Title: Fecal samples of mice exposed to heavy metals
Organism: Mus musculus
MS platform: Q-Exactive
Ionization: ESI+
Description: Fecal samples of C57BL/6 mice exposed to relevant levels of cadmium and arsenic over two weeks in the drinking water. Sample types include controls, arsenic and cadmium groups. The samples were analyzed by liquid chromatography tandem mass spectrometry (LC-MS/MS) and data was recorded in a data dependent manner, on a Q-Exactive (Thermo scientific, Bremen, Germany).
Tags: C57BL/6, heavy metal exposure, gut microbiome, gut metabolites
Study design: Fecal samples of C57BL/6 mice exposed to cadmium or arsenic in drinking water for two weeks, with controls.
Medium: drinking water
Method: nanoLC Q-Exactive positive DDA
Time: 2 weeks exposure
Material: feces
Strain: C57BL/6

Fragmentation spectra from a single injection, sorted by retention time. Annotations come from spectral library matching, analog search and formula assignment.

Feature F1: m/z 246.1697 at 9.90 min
86.061	16
93.071	16	C7H9+ (loss of C5H15NO4)
95.050	18	C6H7O+ (loss of C6H17NO3)
105.070	20	C8H9+ (loss of C4H15NO4)
109.065	18	C7H9O+ (loss of C5H15NO3)
114.055	58
115.059	27
119.086	20	C9H11+ (loss of C3H13NO4)
123.081	18	C8H11O+ (loss of C4H13NO3)
131.086	19	C10H11+ (loss of C2H13NO4)
133.102	100	C10H13+ (loss of C2H11NO4)
145.101	17	C11H13+ (loss of CH11NO4)
147.117	22	C11H15+ (loss of CH9NO4)
151.112	31	C10H15O+ (loss of C2H9NO3)
157.102	16	C12H13+ (loss of H11NO4)
159.117	16
175.112	29	C12H15O+ (loss of H9NO3)
182.118	29	C10H16NO2+ (loss of C2H8O2)
183.121	55
187.112	17
189.092	16
193.123	54	C12H17O2+ (loss of 2 H2O + NH3)
199.112	27
201.128	23
210.133	23
211.113	23
211.134	27	C12H19O3+ (loss of H2O + NH3)
229.124	36
-> The ion is C12H24NO4+.

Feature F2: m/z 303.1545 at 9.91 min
69.071	3
70.066	2
84.045	10	C4H6NO+
86.097	100	C5H12N+
116.071	5	C5H10NO2+ (loss of C8H13NO4)
126.055	2
130.050	97	C5H8NO3+ (loss of C8H15NO3)
130.088	2
132.102	34	C6H14NO2+ (loss of C7H9NO4)
134.082	2
137.060	2
140.071	2
141.079	2
142.087	6	C7H12NO2+ (loss of C6H11NO4)
144.102	2
152.107	3
162.055	22	C9H8NO2+ (loss of C4H15NO4)
170.118	8	C9H16NO2+ (loss of C4H7NO4)
172.061	17	C7H10NO4+ (loss of C6H13NO2)
197.129	4	C10H17N2O2+ (loss of C3H6O4)
198.113	50	C10H16NO3+ (loss of C3H7NO3)
239.140	4
243.135	6	C11H19N2O4+ (loss of C2H4O2)
244.118	2
257.151	11	C12H21N2O4+ (loss of CH2O2)
257.186	4
261.123	2
261.145	6	C11H21N2O5+ (loss of C2H2O)
-> Ion C13H23N2O6+, likely [M+H]+ of C13H22N2O6; structure open. Likely class: Carboxylic acids and derivatives.
Possible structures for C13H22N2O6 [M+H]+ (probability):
CC(=O)NC(CCC(=O)NC(CC(C)C)C(=O)O)C(=O)O (in silico): 19%
other: 81%

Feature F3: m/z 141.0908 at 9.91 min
55.055	8	C4H7+ (loss of C4H6O2)
57.034	9	C3H5O+ (loss of C5H8O)
57.071	6	C4H9+ (loss of C4H4O2)
67.055	41	C5H7+ (loss of C3H6O2)
69.071	12	C5H9+ (loss of C3H4O2)
71.050	10	C4H7O+ (loss of C4H6O)
79.055	7	C6H7+ (loss of C2H6O2)
81.034	5	C5H5O+ (loss of C3H8O)
81.071	31	C6H9+ (loss of C2H4O2)
83.050	6	C5H7O+ (loss of C3H6O)
83.086	4
85.029	6	C4H5O2+ (loss of C4H8)
85.066	5	C5H9O+ (loss of C3H4O)
93.071	8	C7H9+ (loss of CH4O2)
95.013	4
95.050	14	C6H7O+ (loss of C2H6O)
95.086	100	C7H11+ (loss of CH2O2)
97.065	10	C6H9O+ (loss of C2H4O)
99.045	7	C5H7O2+ (loss of C3H6)
99.081	12	C6H11O+ (loss of C2H2O)
109.029	7
113.024	4
113.060	4	C6H9O2+ (loss of C2H4)
123.008	5
123.056	7
123.081	15	C8H11O+ (loss of H2O)
123.117	8
141.091	15	C8H13O2+ (precursor)
-> Ion C8H13O2+, likely [M+H]+ of C8H12O2; structure open.

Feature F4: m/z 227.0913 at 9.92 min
73.029	43	C3H5O2+ (loss of C8H10O3)
81.071	4
85.065	5	C5H9O+ (loss of C6H6O4)
86.097	15
93.071	5	C7H9+ (loss of C4H6O5)
95.050	6	C6H7O+ (loss of C5H8O4)
107.086	6	C8H11+ (loss of C3H4O5)
109.065	7	C7H9O+ (loss of C4H6O4)
114.055	4
121.101	8	C9H13+ (loss of C2H2O5)
123.044	12	C7H7O2+ (loss of C4H8O3)
123.081	8	C8H11O+ (loss of C3H4O4)
131.086	6	C10H11+ (loss of CH4O5)
140.047	45	C7H8O3+•
145.102	5
149.097	9	C10H13O+ (loss of CH2O4)
155.071	80	C8H11O3+ (loss of C3H4O2)
163.112	8
167.071	8	C9H11O3+ (loss of C2H4O2)
167.107	4
169.086	4	C9H13O3+ (loss of C2H2O2)
170.081	4
181.050	100	C9H9O4+ (loss of C2H6O)
191.107	10
209.081	29	C11H13O4+ (loss of H2O)
209.118	5
210.076	8
227.092	11	C11H15O5+ (precursor)
-> Formula only (level 4): C11H14O5, [M+H]+.

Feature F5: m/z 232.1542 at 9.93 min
62.061	12	C2H8NO+ (loss of C9H14O3)
67.055	3
69.071	5	C5H9+ (loss of C6H13NO4)
81.071	4
91.055	4
93.071	4
95.086	3
97.065	3
100.076	3
107.086	5	C8H11+ (loss of C3H11NO4)
109.102	8	C8H13+ (loss of C3H9NO4)
125.097	3
133.102	35	C10H13+ (loss of CH9NO4)
135.117	10	C10H15+ (loss of CH7NO4)
151.112	24	C10H15O+ (loss of CH7NO3)
153.128	14	C10H17O+ (loss of CH5NO3)
155.107	3
161.096	10	C11H13O+ (loss of H9NO3)
168.139	25	C10H18NO+ (loss of CH2O2 + H2O)
169.123	2
170.154	24	C10H20NO+ (loss of CH2O3)
172.134	21	C9H18NO2+ (loss of C2H4O2)
173.118	4
179.107	24	C11H15O2+ (loss of 2 H2O + NH3)
196.134	61	C11H18NO2+ (loss of 2 H2O)
197.118	6	C11H17O3+ (loss of H2O + NH3)
214.144	100	C11H20NO3+ (loss of H2O)
215.128	16	C11H19O4+ (loss of NH3)
-> The ion is C11H22NO4+.

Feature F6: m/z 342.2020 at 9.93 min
70.066	100	C4H8N+
72.082	1
83.050	1
84.082	2
86.061	4
86.097	4	C5H12N+
102.056	2
112.113	2
114.055	10	C5H8NO2+
116.071	5	C5H10NO2+
130.065	3
138.092	8	C8H12NO+
153.128	3
166.087	3
168.114	6	C8H14N3O+ (loss of C8H14O4)
177.055	2
181.050	1
183.114	7	C9H15N2O2+ (loss of C7H13NO3)
183.150	5	C10H19N2O+ (loss of C6H9NO4)
184.097	35	C9H14NO3+ (loss of C7H14N2O2)
194.082	3
211.108	7	C10H15N2O3+ (loss of C6H13NO2)
212.092	50	C10H14NO4+ (loss of C6H14N2O)
214.119	6	C9H16N3O3+ (loss of C7H12O2)
229.155	24	C11H21N2O3+ (loss of C5H7NO2)
279.171	1
297.181	2
325.177	9	C16H25N2O5+ (loss of NH3)
-> Ion C16H28N3O5+, likely [M+H]+ of C16H27N3O5; structure open. Likely class: Carboxylic acids and derivatives.

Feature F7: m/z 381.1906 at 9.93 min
70.066	13
81.071	17	C6H9+
84.082	16
95.086	18	C7H11+
116.071	12
121.065	32	C8H9O+
143.086	13	C11H11+
155.086	22	C12H11+
159.081	19	C11H11O+
173.097	12	C12H13O+
177.055	13	C10H9O3+
181.102	13	C14H13+
223.149	54	C17H19+ (loss of C3H10O7)
225.164	23	C17H21+ (loss of C3H8O7)
237.165	22	C18H21+ (loss of C2H8O7)
241.159	38	C17H21O+ (loss of C3H8O6)
243.175	23	C17H23O+ (loss of C3H6O6)
253.159	62	C18H21O+ (loss of C2H8O6)
255.175	51	C18H23O+ (loss of C2H6O6)
269.154	38	C18H21O2+ (loss of C2H8O5)
271.170	100	C18H23O2+ (loss of C2H6O5)
273.186	43	C18H25O2+ (loss of C2H4O5)
281.154	25	C19H21O2+ (loss of CH8O5)
299.165	69	C19H23O3+ (loss of CH6O4)
317.176	55	C19H25O4+ (loss of CH2O2 + H2O)
327.160	15	C20H23O4+ (loss of 3 H2O)
345.171	14	C20H25O5+ (loss of 2 H2O)
363.183	19	C20H27O6+ (loss of H2O)
-> Level 4: C20H28O7 | [M+H]+.

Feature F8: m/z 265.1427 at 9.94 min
93.070	29	C7H9+ (loss of C8H12O4)
95.050	39	C6H7O+ (loss of C9H14O3)
105.070	40	C8H9+ (loss of C7H12O4)
109.065	34	C7H9O+ (loss of C8H12O3)
111.044	34	C6H7O2+ (loss of C9H14O2)
113.060	26	C6H9O2+ (loss of C9H12O2)
119.086	49	C9H11+ (loss of C6H10O4)
121.065	40	C8H9O+ (loss of C7H12O3)
135.081	86	C9H11O+ (loss of C6H10O3)
145.101	33	C11H13+ (loss of C4H8O4)
147.081	40	C10H11O+ (loss of C5H10O3)
157.101	27	C12H13+ (loss of C3H8O4)
159.081	46	C11H11O+ (loss of C4H10O3)
159.117	52	C12H15+ (loss of C3H6O4)
161.096	53	C11H13O+ (loss of C4H8O3)
165.091	50	C10H13O2+ (loss of C5H8O2)
173.096	34	C12H13O+ (loss of C3H8O3)
173.133	32	C13H17+ (loss of C2H4O4)
175.076	100	C11H11O2+ (loss of C4H10O2)
175.112	61	C12H15O+ (loss of C3H6O3)
187.112	63	C13H15O+ (loss of C2H6O3)
199.112	28	C14H15O+ (loss of CH6O3)
201.128	52	C14H17O+ (loss of CH2O2 + H2O)
203.107	58	C13H15O2+ (loss of C2H6O2)
211.112	34	C15H15O+ (loss of 3 H2O)
217.123	28	C14H17O2+ (loss of CH4O2)
229.123	35	C15H17O2+ (loss of 2 H2O)
247.133	35	C15H19O3+ (loss of H2O)
-> The ion is C15H21O4+.

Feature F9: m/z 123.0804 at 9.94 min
53.040	2	C4H5+ (loss of C4H6O)
55.019	1
55.055	3	C4H7+ (loss of C4H4O)
56.966	1
57.071	1
64.928	1
65.039	1
67.055	27	C5H7+ (loss of C3H4O)
69.071	1
77.039	3	C6H5+ (loss of C2H6O)
79.019	5	C5H3O+ (loss of C3H8)
79.055	55	C6H7+ (loss of C2H4O)
80.050	1
81.034	1
81.045	1
81.071	48	C6H9+ (loss of C2H2O)
93.070	4	C7H9+ (loss of CH2O)
95.050	54	C6H7O+ (loss of C2H4)
95.086	28	C7H11+ (loss of CO)
96.045	6
96.053	1
105.004	1
105.034	9
105.045	4
105.070	4	C8H9+ (loss of H2O)
108.057	1
121.102	1
123.081	100	C8H11O+ (precursor)
-> The ion is C8H11O+.

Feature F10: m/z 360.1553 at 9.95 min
70.066	11	C4H8N+
72.082	10	C4H10N+
84.081	6	C5H10N+
86.097	28	C5H12N+
102.056	6	C4H8NO2+
103.055	4	C8H7+
113.097	8	C7H13O+
116.071	10	C5H10NO2+
117.037	7
120.081	33	C8H10N+
121.029	19	C7H5O2+
128.071	6	C6H10NO2+
131.050	6	C9H7O+
153.055	30	C8H9O3+
155.118	8	C8H15N2O+
166.087	20	C9H12NO2+ (loss of C9H10N2O3)
168.114	5	C8H14N3O+ (loss of C10H8O4)
174.077	8	C7H12NO4+ (loss of C11H10N2O)
195.064	21	C8H9N3O3+•
201.124	18	C9H17N2O3+ (loss of C9H5NO2)
221.081	10	C12H13O4+ (loss of C6H9N3O)
245.131	13
314.151	6	C17H20N3O3+ (loss of CH2O2)
316.166	19	C17H22N3O3+ (loss of CO2)
316.203	5
342.146	23	C18H20N3O4+ (loss of H2O)
343.130	87	C18H19N2O5+ (loss of NH3)
360.156	100	C18H22N3O5+ (precursor)
-> The ion is C18H22N3O5+.

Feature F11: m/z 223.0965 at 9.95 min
93.070	3
97.065	3
107.086	3
111.045	4
117.070	4	C9H9+ (loss of C3H6O4)
119.086	5	C9H11+ (loss of C3H4O4)
121.102	4	C9H13+ (loss of C3H2O4)
123.081	4	C8H11O+ (loss of C4H4O3)
125.060	4	C7H9O2+ (loss of C5H6O2)
131.086	5	C10H11+ (loss of C2H4O4)
137.060	100	C8H9O2+ (loss of C4H6O2)
139.039	3
145.065	16	C10H9O+ (loss of C2H6O3)
149.024	8	C8H5O3+ (loss of C4H10O)
149.096	3
159.117	6
163.075	5	C10H11O2+ (loss of C2H4O2)
163.112	5
176.071	5
177.055	3
177.074	9
177.091	64	C11H13O2+ (loss of CH2O2)
178.050	4
181.086	3
205.086	95	C12H13O3+ (loss of H2O)
205.122	8
207.113	5
223.095	27	C12H15O4+ (precursor)
-> The ion is C12H15O4+. Possibly formed in the source.

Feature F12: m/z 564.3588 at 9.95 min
87.045	11	C4H7O2+
89.060	100	C4H9O2+
89.082	1
117.091	1	C6H13O2+
127.039	9
131.071	4	C6H11O3+
133.086	74	C6H13O3+
175.097	2	C8H15O4+
177.112	16	C8H17O4+
221.138	2	C10H21O5+
247.133	2
265.143	2
295.060	2
325.071	3
337.071	2
349.071	3
379.082	6
391.082	5
397.092	1
409.092	7
421.092	1
427.103	5
433.092	4
457.104	1
463.103	2
481.114	4
493.114	2
511.125	4
-> Level 3: C24H50O13 | [M+NH4]+ | dodecaethylene glycol or isomer | C(COCCOCCOCCOCCOCCO)OCCOCCOCCOCCOCCOCCO. Compound class: Organic oxygen compounds > Organooxygen compounds.

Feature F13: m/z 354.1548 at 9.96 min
70.066	24	C4H8N+
84.081	21	C5H10N+
86.097	8	C5H12N+
111.081	6	C7H11O+
112.076	10	C6H10NO+
116.071	12	C5H10NO2+
130.050	9	C5H8NO3+
130.087	7	C6H12NO2+
140.071	20	C7H10NO2+
158.118	8	C8H16NO2+ (loss of C9H8O5)
161.060	10	C10H9O2+ (loss of C7H15NO5)
162.055	26	C9H8NO2+ (loss of C8H16O5)
176.071	9	C10H10NO2+ (loss of C7H14O5)
178.087	57	C10H12NO2+ (loss of C7H12O5)
180.102	11	C10H14NO2+ (loss of C7H10O5)
208.061	100	C10H10NO4+ (loss of C7H14O3)
213.124	6
216.024	13
216.066	8
224.092	64	C11H14NO4+ (loss of C6H10O3)
244.134	14	C15H18NO2+ (loss of C2H6O5)
247.043	37
272.129	70	C16H18NO3+ (loss of CH6O4)
290.139	25	C16H20NO4+ (loss of CH2O2 + H2O)
308.149	22	C16H22NO5+ (loss of CH2O2)
318.135	19	C17H20NO5+ (loss of 2 H2O)
336.145	13	C17H22NO6+ (loss of H2O)
354.155	67	C17H24NO7+ (precursor)
-> Ion C17H24NO7+, likely [M+H]+ of C17H23NO7; structure open.

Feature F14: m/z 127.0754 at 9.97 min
53.040	7	C4H5+ (loss of C3H6O2)
55.019	5	C3H3O+ (loss of C4H8O)
55.055	8	C4H7+ (loss of C3H4O2)
57.034	15	C3H5O+ (loss of C4H6O)
57.071	13	C4H9+ (loss of C3H2O2)
59.050	3
67.055	38	C5H7+ (loss of C2H4O2)
69.034	15	C4H5O+ (loss of C3H6O)
69.071	14	C5H9+ (loss of C2H2O2)
71.050	25	C4H7O+ (loss of C3H4O)
79.055	20	C6H7+ (loss of CH4O2)
81.034	36	C5H5O+ (loss of C2H6O)
81.071	100	C6H9+ (loss of CH2O2)
82.066	9
82.074	3
83.050	12	C5H7O+ (loss of C2H4O)
83.086	4	C6H11+ (loss of CO2)
85.029	7	C4H5O2+ (loss of C3H6)
85.065	44	C5H9O+ (loss of C2H2O)
87.045	3
97.029	9	C5H5O2+ (loss of C2H6)
99.045	20	C5H7O2+ (loss of C2H4)
99.081	15	C6H11O+ (loss of CO)
109.029	61
109.065	45	C7H9O+ (loss of H2O)
109.102	63
110.032	3
127.076	32	C7H11O2+ (precursor)
-> The ion is C7H11O2+.

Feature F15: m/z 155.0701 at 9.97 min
57.034	1
67.055	6	C5H7+ (loss of C3H4O3)
81.071	5	C6H9+ (loss of C2H2O3)
85.066	1
93.071	2
95.050	22	C6H7O+ (loss of C2H4O2)
95.086	6
97.065	2
105.045	2
109.065	4
109.102	7
110.072	1
123.044	20	C7H7O2+ (loss of CH4O)
125.024	6	C6H5O3+ (loss of C2H6)
137.060	1
137.096	2
140.047	100	C7H8O3+•
140.090	1
141.050	2
155.071	7	C8H11O3+ (precursor)
-> The ion is C8H11O3+. Likely class: Phenols. Possibly formed in the source.

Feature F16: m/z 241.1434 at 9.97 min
87.045	27	C4H7O2+ (loss of C9H14O2)
93.071	14	C7H9+ (loss of C6H12O4)
95.050	8	C6H7O+ (loss of C7H14O3)
95.086	15	C7H11+ (loss of C6H10O4)
97.065	8	C6H9O+ (loss of C7H12O3)
103.040	23	C4H7O3+ (loss of C9H14O)
105.071	10	C8H9+ (loss of C5H12O4)
107.086	21	C8H11+ (loss of C5H10O4)
109.102	49	C8H13+ (loss of C5H8O4)
119.086	13	C9H11+ (loss of C4H10O4)
121.102	27	C9H13+ (loss of C4H8O4)
123.081	14	C8H11O+ (loss of C5H10O3)
125.060	15	C7H9O2+ (loss of C6H12O2)
131.086	32	C10H11+ (loss of C3H10O4)
137.060	33	C8H9O2+ (loss of C5H12O2)
137.096	51	C9H13O+ (loss of C4H8O3)
145.065	9	C10H9O+ (loss of C3H12O3)
149.096	62	C10H13O+ (loss of C3H8O3)
155.107	100	C9H15O2+ (loss of C4H6O2)
165.092	8	C10H13O2+ (loss of C3H8O2)
177.091	50	C11H13O2+ (loss of C2H8O2)
181.086	15	C10H13O3+ (loss of C3H8O)
183.102	15	C10H15O3+ (loss of C3H6O)
195.100	9
205.087	50
205.122	19
223.097	15
223.132	9
-> Ion C13H21O4+, likely [M+H]+ of C13H20O4; structure open.

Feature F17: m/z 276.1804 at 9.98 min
60.045	55	C2H6NO+
69.071	21	C5H9+
81.071	17	C6H9+ (loss of C7H17NO5)
95.086	16	C7H11+ (loss of C6H15NO5)
97.065	15	C6H9O+ (loss of C7H17NO4)
106.050	71	C3H8NO3+ (loss of C10H18O2)
114.055	16	C5H8NO2+ (loss of C8H18O3)
125.096	24	C8H13O+ (loss of C5H13NO4)
130.087	15	C6H12NO2+ (loss of C7H14O3)
132.012	14
142.050	23	C6H8NO3+ (loss of C7H18O2)
160.061	39	C6H10NO4+ (loss of C7H16O)
181.087	13	C10H13O3+ (loss of C3H13NO2)
189.113	17	C9H17O4+ (loss of C4H9NO)
194.118	46	C11H16NO2+ (loss of C2H10O3)
195.138	13	C12H19O2+ (loss of CH7NO3)
205.086	18
205.123	13	C13H17O2+ (loss of H9NO3)
212.111	15
212.129	71	C11H18NO3+ (loss of C2H8O2)
212.164	21
223.097	39
230.139	20	C11H20NO4+ (loss of C2H6O)
240.124	18
240.160	100	C13H22NO3+ (loss of 2 H2O)
258.136	35
258.172	70	C13H24NO4+ (loss of H2O)
276.181	39	C13H26NO5+ (precursor)
-> Ion C13H26NO5+, likely [M+H]+ of C13H25NO5; structure open.
Possible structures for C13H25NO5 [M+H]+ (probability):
3-hydroxydecanoyl serine, CCCCCCCC(O)CC(=O)NC(CO)C(=O)O: 15%
other: 85%

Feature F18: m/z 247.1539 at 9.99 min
71.050	21	C4H7O+ (loss of C8H16O4)
79.055	21	C6H7+ (loss of C6H16O5)
81.071	24	C6H9+ (loss of C6H14O5)
91.055	25	C7H7+ (loss of C5H16O5)
93.071	27	C7H9+ (loss of C5H14O5)
95.050	22	C6H7O+ (loss of C6H16O4)
95.086	27	C7H11+ (loss of C5H12O5)
97.065	22	C6H9O+ (loss of C6H14O4)
105.070	31	C8H9+ (loss of C4H14O5)
107.086	37	C8H11+ (loss of C4H12O5)
109.102	25	C8H13+ (loss of C4H10O5)
119.086	30	C9H11+ (loss of C3H12O5)
123.081	22	C8H11O+ (loss of C4H12O4)
125.096	23	C8H13O+ (loss of C4H10O4)
131.086	23	C10H11+ (loss of C2H12O5)
133.102	100	C10H13+ (loss of C2H10O5)
147.117	54	C11H15+ (loss of CH8O5)
151.112	42	C10H15O+ (loss of C2H8O4)
155.071	26
157.102	26	C12H13+ (loss of H10O5)
169.123	93	C10H17O2+ (loss of C2H6O3)
175.112	50	C12H15O+ (loss of H8O4)
183.117	23
193.123	61	C12H17O2+ (loss of 3 H2O)
201.128	29
211.134	61	C12H19O3+ (loss of 2 H2O)
229.098	23
229.123	35
-> Ion C12H23O5+, likely [M+H]+ of C12H22O5; structure open.

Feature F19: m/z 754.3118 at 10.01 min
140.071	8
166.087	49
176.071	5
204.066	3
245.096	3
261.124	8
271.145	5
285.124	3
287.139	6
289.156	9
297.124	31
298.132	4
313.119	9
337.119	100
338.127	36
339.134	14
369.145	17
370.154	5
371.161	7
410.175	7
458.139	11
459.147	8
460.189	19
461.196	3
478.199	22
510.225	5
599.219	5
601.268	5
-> Unassigned.

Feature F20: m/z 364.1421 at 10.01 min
70.066	18	C4H8N+
76.022	22	C2H6NS+
84.082	10	C5H10N+
105.001	7	C3H5O2S+
107.050	5	C7H7O+
116.071	6	C5H10NO2+
122.027	100	C3H8NO2S+
125.060	7	C7H9O2+
133.102	12	C10H13+
137.060	6	C8H9O2+
147.045	6	C9H7O2+
156.012	16	C6H6NO2S+
161.096	16	C11H13O+
169.050	12	C8H9O4+ (loss of C7H17NO3S)
171.081	6	C12H11O+ (loss of C3H15NO6S)
179.107	10	C11H15O2+ (loss of C4H11NO5S)
189.092	22	C12H13O2+ (loss of C3H13NO5S)
202.017	35	C7H8NO4S+ (loss of C8H18O3)
207.102	16	C12H15O3+ (loss of C3H11NO4S)
225.113	53	C12H17O4+ (loss of C3H9NO3S)
229.090	51	C11H17O3S+ (loss of C4H9NO4)
251.047	6
257.085	8	C12H17O4S+ (loss of C3H9NO3)
264.106	9	C14H18NO2S+ (loss of CH8O5)
282.117	38	C14H20NO3S+ (loss of CH6O4)
300.128	9	C14H22NO4S+ (loss of CH2O2 + H2O)
310.112	12	C15H20NO4S+ (loss of 3 H2O)
328.122	13	C15H22NO5S+ (loss of 2 H2O)
-> Ion C15H26NO7S+, likely [M+H]+ of C15H25NO7S; structure open. Likely class: Carboxylic acids and derivatives.

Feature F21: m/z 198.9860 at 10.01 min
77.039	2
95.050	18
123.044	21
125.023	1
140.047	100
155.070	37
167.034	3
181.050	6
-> Not annotated.

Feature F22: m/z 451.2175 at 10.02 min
67.055	6	C5H7+
69.034	5	C4H5O+
70.066	5
81.034	4	C5H5O+
81.071	3
84.082	4
85.029	69	C4H5O2+
85.065	2
86.097	3
95.086	2
97.029	14	C5H5O2+
99.045	12	C5H7O2+
103.039	90	C4H7O3+
109.029	10	C6H5O2+
109.102	10	C8H13+
110.072	8
116.071	3
124.040	3
127.039	100	C6H7O3+
145.050	61	C6H9O4+
156.077	10
163.060	17	C6H11O5+
187.060	6	C8H11O5+
205.072	3
217.123	3
235.133	2
271.081	2
327.147	3
-> The ion is C20H35O11+.
